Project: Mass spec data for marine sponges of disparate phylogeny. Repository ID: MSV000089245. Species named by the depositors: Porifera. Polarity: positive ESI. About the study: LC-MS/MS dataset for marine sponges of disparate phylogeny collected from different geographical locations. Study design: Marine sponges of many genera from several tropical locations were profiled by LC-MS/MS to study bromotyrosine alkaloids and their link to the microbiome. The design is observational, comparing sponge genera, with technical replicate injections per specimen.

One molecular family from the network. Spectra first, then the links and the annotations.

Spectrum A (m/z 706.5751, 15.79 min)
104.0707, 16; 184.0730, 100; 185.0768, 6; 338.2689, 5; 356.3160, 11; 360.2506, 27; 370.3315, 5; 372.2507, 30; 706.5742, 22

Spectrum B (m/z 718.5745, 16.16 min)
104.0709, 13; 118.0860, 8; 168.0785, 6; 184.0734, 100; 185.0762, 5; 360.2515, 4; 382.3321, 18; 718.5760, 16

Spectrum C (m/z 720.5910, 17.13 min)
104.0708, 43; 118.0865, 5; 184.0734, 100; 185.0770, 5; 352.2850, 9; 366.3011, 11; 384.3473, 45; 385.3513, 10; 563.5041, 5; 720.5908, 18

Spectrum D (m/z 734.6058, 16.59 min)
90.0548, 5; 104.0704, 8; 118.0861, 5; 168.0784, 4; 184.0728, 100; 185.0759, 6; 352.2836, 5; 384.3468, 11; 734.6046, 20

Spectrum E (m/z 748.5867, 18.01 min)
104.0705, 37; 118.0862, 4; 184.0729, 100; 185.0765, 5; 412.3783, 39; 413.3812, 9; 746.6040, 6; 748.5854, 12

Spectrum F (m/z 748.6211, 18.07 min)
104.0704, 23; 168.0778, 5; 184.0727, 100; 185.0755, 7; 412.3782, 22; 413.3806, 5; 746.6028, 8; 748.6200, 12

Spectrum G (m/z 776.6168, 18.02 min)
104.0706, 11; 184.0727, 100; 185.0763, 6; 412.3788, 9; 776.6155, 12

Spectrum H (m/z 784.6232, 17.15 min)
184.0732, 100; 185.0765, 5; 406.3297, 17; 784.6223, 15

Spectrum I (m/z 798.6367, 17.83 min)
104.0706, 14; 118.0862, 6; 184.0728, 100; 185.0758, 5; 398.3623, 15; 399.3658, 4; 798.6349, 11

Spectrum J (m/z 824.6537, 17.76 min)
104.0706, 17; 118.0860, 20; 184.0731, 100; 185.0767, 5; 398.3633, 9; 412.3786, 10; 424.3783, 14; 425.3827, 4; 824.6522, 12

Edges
G = F +CO (27.9957)
F = B +C2H6 (30.0466)
F = C +C2H4 (28.0301)
I = F +C4H2 (50.0156)
F = A +C3H6 (42.0460)
G = E +C2H4 (28.0302)
D = B +CH4 (16.0314)
J = I +C2H2 (26.0170)
I = H +CH2 (14.0135)

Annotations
F: ether phosphatidylcholine; PC O-34:0; C42H86NO7P; [M+H]+. Sum composition; the individual chains are not resolved.
G: [M+H]+ of PC 35:0, C43H86NO8P (rule-based lipid annotation).
B: [M+H]+ of PC O-32:1, C40H80NO7P (rule-based lipid annotation).
C: ether phosphatidylcholine; PC O-32:0; C40H82NO7P; [M+H]+.
I: Lipid: PC O-38:3 (C46H88NO7P, [M+H]+).
A: Lipid: PC O-31:0 (C39H80NO7P, [M+H]+). Sum composition; the individual chains are not resolved.
E: Level 3: PC 33:0 | C41H82NO8P | [M+H]+.
D: Lipid: PC O-33:0 (C41H84NO7P, [M+H]+).
J: [M+H]+ of PC O-40:4, C48H90NO7P (rule-based lipid annotation).
H: Composition C45H87NO7P+; not identified further. (p = 0.91)
